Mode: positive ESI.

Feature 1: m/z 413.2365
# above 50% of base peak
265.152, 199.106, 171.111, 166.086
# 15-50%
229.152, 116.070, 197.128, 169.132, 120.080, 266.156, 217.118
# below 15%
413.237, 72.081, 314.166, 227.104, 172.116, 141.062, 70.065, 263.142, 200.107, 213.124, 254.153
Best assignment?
Ion C19H33N4O6+, likely [M+H]+ of C19H32N4O6; structure open. tR 119 s.
Annotated peaks: m/z 70.065 C4H8N+ | m/z 72.081 C4H10N+ | m/z 116.070 C5H10NO2+ | m/z 120.080 C8H10N+ | m/z 166.086 C9H12NO2+ | m/z 169.132 C9H17N2O+ | m/z 171.111 C8H15N2O2+ | m/z 197.128 C10H17N2O2+ | m/z 199.106 C9H15N2O3+ | m/z 217.118 C9H17N2O4+ | m/z 229.152 C11H21N2O3+ | m/z 254.153 C17H20NO+ | m/z 265.152 C14H21N2O3+ | m/z 413.237 precursor

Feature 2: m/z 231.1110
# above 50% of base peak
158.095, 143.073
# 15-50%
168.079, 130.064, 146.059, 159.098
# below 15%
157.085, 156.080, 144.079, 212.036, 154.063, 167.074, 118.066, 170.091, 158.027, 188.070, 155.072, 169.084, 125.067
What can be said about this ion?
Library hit: Tetrahydroharman-3-carboxylic acid; C13H14N2O2; [M+H]+; CC1NC(C(=O)O)Cc2c1[nH]c1ccccc21. (Alkaloids and derivatives / Harmala alkaloids). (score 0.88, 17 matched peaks). tR 120 s.
Annotated peaks: m/z 118.066 C8H8N+ | m/z 130.064 C9H8N+ indolylmethyl (quinolinium) | m/z 144.079 C10H10N+ | m/z 146.059 C9H8NO+ | m/z 156.080 C11H10N+ | m/z 158.095 C11H12N+ | m/z 168.079 C12H10N+ | m/z 188.070 C11H10NO2+

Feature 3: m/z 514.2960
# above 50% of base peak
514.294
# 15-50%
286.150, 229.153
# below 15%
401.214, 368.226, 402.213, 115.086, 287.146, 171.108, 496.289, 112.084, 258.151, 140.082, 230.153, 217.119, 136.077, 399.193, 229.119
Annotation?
Ion C22H40N7O7+, likely [M+H]+ of C22H39N7O7; structure open. tR 128 s.
Annotated peaks: m/z 115.086 C5H11N2O+ | m/z 140.082 C6H10N3O+ | m/z 217.119 C10H13N6+ | m/z 229.119 C11H13N6+ | m/z 229.153 C11H21N2O3+ | m/z 230.153 C15H20NO+ | m/z 286.150 C11H20N5O4+ | m/z 402.213 C20H28N5O4+ | m/z 496.289 C22H38N7O6+ | m/z 514.294 precursor

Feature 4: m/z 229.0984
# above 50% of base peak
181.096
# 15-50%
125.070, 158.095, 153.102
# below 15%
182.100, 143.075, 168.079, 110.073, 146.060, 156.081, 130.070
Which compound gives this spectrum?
Ion C10H17N2O2S+, likely [M+H]+ of C10H16N2O2S; structure open. tR 150 s.
Candidates for C10H16N2O2S [M+H]+, with the chance of each: cyclo(methionylpropyl), CSCCC1NC(=O)C2CCCN2C1=O, p=35% | none of these, p=65%
Annotated peaks: m/z 125.070 C6H9N2O+ | m/z 146.060 C9H8NO+ | m/z 153.102 C8H13N2O+ | m/z 181.096 C9H13N2O2+

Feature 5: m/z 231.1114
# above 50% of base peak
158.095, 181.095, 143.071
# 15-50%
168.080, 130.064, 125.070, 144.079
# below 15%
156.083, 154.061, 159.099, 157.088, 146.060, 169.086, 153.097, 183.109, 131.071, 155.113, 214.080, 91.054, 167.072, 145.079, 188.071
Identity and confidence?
Formula C13H14N2O2, ion [M+H]+. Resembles Tetrahydroharman-3-carboxylic acid (CC1NC(C(=O)O)Cc2c1[nH]c1ccccc21) but not peak for peak; possibly an isomer. Compound class: Alkaloids and derivatives > Harmala alkaloids. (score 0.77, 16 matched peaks). tR 158 s.
Annotated peaks: m/z 130.064 C9H8N+ | m/z 144.079 C10H10N+ | m/z 146.060 C9H8NO+ | m/z 158.095 C11H12N+ | m/z 168.080 C12H10N+

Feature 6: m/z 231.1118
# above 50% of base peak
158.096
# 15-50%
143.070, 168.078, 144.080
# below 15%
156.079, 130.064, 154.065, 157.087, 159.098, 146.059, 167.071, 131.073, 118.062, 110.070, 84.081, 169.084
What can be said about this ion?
[M+H]+ of Tetrahydroharman-3-carboxylic acid (C13H14N2O2); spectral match. CC1NC(C(=O)O)Cc2c1[nH]c1ccccc21. Belongs to Alkaloids and derivatives > Harmala alkaloids. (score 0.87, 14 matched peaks). tR 161 s.
Annotated peaks: m/z 130.064 C9H8N+ indolylmethyl (quinolinium) | m/z 144.080 C10H10N+ | m/z 146.059 C9H8NO+ | m/z 154.065 C11H8N+ | m/z 156.079 C11H10N+ | m/z 158.096 C11H12N+

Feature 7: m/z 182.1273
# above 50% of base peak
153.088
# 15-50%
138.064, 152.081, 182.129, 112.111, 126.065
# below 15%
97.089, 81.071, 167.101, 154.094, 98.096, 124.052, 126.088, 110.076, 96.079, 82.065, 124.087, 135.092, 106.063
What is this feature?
Ion C9H16N3O+, likely [M+H]+ of C9H15N3O; structure open. tR 166 s.
Annotated peaks: m/z 82.065 C5H8N+ | m/z 96.079 C6H10N+ | m/z 98.096 C6H12N+ | m/z 112.111 C7H14N+ | m/z 124.087 C6H10N3+ | m/z 126.065 C5H8N3O+ | m/z 135.092 C8H11N2+ | m/z 152.081 C7H10N3O+ | m/z 182.129 precursor

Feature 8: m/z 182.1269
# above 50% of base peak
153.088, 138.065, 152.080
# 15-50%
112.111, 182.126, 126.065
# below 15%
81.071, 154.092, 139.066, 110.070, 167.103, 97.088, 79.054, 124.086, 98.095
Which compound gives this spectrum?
Ion C9H16N3O+, likely [M+H]+ of C9H15N3O; structure open. tR 169 s.
Annotated peaks: m/z 79.054 C6H7+ | m/z 98.095 C6H12N+ | m/z 110.070 C5H8N3+ | m/z 112.111 C7H14N+ | m/z 124.086 C6H10N3+ | m/z 126.065 C5H8N3O+ | m/z 138.065 C6H8N3O+ | m/z 152.080 C7H10N3O+ | m/z 182.126 precursor

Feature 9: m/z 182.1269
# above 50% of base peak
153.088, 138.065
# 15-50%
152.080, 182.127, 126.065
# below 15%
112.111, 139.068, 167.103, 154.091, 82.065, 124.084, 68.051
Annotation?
Ion C9H16N3O+, likely [M+H]+ of C9H15N3O; structure open. tR 174 s.
Annotated peaks: m/z 82.065 C5H8N+ | m/z 112.111 C7H14N+ | m/z 126.065 C5H8N3O+ | m/z 138.065 C6H8N3O+ | m/z 152.080 C7H10N3O+ | m/z 182.127 precursor

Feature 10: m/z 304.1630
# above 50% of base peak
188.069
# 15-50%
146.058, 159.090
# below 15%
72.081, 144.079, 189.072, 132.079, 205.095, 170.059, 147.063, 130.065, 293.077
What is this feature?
C16H21N3O3, [M+H]+: Val-trp or an isomer (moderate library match). CC(C)C(N)C(=O)NC(Cc1c[nH]c2ccccc12)C(=O)O. Compound class: Organic acids and derivatives / Carboxylic acids and derivatives. tR 175 s.
Annotated peaks: m/z 72.081 C4H10N+ | m/z 130.065 C9H8N+ | m/z 132.079 C9H10N+ | m/z 144.079 C10H10N+ | m/z 146.058 C9H8NO+ | m/z 159.090 C10H11N2+ | m/z 170.059 C11H8NO+ | m/z 188.069 C11H10NO2+ | m/z 205.095 C11H13N2O2+

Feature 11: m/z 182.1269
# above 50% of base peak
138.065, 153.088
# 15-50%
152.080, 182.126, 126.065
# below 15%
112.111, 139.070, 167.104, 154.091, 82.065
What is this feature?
Ion C9H16N3O+, likely [M+H]+ of C9H15N3O; structure open. tR 175 s.
Annotated peaks: m/z 82.065 C5H8N+ | m/z 112.111 C7H14N+ | m/z 126.065 C5H8N3O+ | m/z 138.065 C6H8N3O+ | m/z 152.080 C7H10N3O+ | m/z 182.126 precursor

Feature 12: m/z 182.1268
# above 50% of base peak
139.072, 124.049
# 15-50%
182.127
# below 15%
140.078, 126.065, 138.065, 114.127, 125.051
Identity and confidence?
Ion C9H16N3O+, likely [M+H]+ of C9H15N3O; structure open. tR 182 s.
Annotated peaks: m/z 114.127 C7H16N+ | m/z 124.049 C5H6N3O+ | m/z 126.065 C5H8N3O+ | m/z 138.065 C6H8N3O+ | m/z 182.127 precursor

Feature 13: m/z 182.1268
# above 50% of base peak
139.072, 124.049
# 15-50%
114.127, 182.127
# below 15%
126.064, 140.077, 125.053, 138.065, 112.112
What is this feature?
Ion C9H16N3O+, likely [M+H]+ of C9H15N3O; structure open. tR 183 s.
Annotated peaks: m/z 112.112 C7H14N+ | m/z 114.127 C7H16N+ | m/z 124.049 C5H6N3O+ | m/z 138.065 C6H8N3O+ | m/z 182.127 precursor

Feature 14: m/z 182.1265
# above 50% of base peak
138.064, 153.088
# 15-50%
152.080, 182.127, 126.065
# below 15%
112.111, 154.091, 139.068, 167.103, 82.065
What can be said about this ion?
Ion C9H16N3O+, likely [M+H]+ of C9H15N3O; structure open. tR 190 s.
Annotated peaks: m/z 82.065 C5H8N+ | m/z 112.111 C7H14N+ | m/z 126.065 C5H8N3O+ | m/z 138.064 C6H8N3O+ | m/z 152.080 C7H10N3O+ | m/z 182.127 precursor

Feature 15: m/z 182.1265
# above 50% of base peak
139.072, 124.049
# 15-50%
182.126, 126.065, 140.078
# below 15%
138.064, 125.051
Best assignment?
Ion C9H16N3O+, likely [M+H]+ of C9H15N3O; structure open. tR 195 s.
Annotated peaks: m/z 124.049 C5H6N3O+ | m/z 126.065 C5H8N3O+ | m/z 138.064 C6H8N3O+ | m/z 182.126 precursor

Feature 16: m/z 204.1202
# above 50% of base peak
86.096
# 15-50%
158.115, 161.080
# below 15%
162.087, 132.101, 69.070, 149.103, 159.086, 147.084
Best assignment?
Ion formula C9H18NO4+; adduct and structure open. Likely class: Carboxylic acids and derivatives. tR 202 s.
Annotated peaks: m/z 69.070 C5H9+ | m/z 86.096 C5H12N+ | m/z 132.101 C6H14NO2+ | m/z 161.080 C7H13O4+

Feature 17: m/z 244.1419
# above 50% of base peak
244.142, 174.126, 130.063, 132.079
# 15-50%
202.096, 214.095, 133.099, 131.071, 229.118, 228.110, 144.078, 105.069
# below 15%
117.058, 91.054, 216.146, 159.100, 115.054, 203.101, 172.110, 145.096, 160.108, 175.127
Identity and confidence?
Ion C14H18N3O+, likely [M+H]+ of C14H17N3O; structure open. tR 283 s.
Candidates for C14H17N3O [M+H]+, with the chance of each: CC(C)c1ccc(C=C2C(=O)N=C(N)N2C)cc1, p=15% | none of these, p=85%
Annotated peaks: m/z 91.054 C7H7+ | m/z 105.069 C8H9+ | m/z 115.054 C9H7+ | m/z 130.063 C9H8N+ | m/z 132.079 C9H10N+ | m/z 174.126 C12H16N+ | m/z 202.096 C11H12N3O+ | m/z 214.095 C12H12N3O+ | m/z 244.142 precursor

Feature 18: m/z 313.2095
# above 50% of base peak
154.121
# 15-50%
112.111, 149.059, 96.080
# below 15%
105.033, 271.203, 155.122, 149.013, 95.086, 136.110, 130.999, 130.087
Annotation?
Ion C16H29N2O4+, likely [M+H]+ of C16H28N2O4; structure open. Likely class: Carboxylic acids and derivatives. tR 298 s.
Annotated peaks: m/z 95.086 C7H11+ | m/z 96.080 C6H10N+ | m/z 105.033 C7H5O+ | m/z 112.111 C7H14N+ | m/z 130.087 C6H12NO2+ | m/z 149.059 C9H9O2+ | m/z 154.121 C9H16NO+

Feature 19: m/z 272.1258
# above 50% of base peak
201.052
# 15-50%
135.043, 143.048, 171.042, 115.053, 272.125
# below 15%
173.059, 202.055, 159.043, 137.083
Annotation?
Piperyline, C16H17NO3, [M+H]+, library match (level 2). SMILES C1CCN(C(=O)C=CC=Cc2ccc3c(c2)OCO3)C1. (Organoheterocyclic compounds > Benzodioxoles). tR 334 s.
Annotated peaks: m/z 115.053 C9H7+ | m/z 135.043 C8H7O2+ | m/z 143.048 C10H7O+ | m/z 159.043 C10H7O2+ | m/z 173.059 C11H9O2+ (*C=CC=Cc1ccc2c(c1)OCO2) | m/z 201.052 C12H9O3+ (*C(=O)C=CC=Cc1ccc2c(c1)OCO2) | m/z 272.125 precursor

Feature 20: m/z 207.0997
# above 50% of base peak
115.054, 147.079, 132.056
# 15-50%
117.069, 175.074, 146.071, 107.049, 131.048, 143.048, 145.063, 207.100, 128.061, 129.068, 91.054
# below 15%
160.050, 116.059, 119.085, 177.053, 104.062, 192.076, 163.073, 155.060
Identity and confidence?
Ion formula C12H15O3+; adduct and structure open. tR 340 s.
Annotated peaks: m/z 91.054 C7H7+ | m/z 107.049 C7H7O+ | m/z 115.054 C9H7+ | m/z 117.069 C9H9+ | m/z 119.085 C9H11+ | m/z 131.048 C9H7O+ | m/z 143.048 C10H7O+ | m/z 145.063 C10H9O+ | m/z 147.079 C10H11O+ | m/z 163.073 C10H11O2+ | m/z 175.074 C11H11O2+ | m/z 177.053 C10H9O3+ | m/z 207.100 precursor

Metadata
Source given for the study: food metagenome
Mass spectrometer: maXis
Sample: material: spiced, cooked chicken in chicken biryani; method: C18 RP-UHPLC, positive polarity, Bruker maXis Impact; extract: ethanol
Dataset: GFOP - Food - Plate5 meat
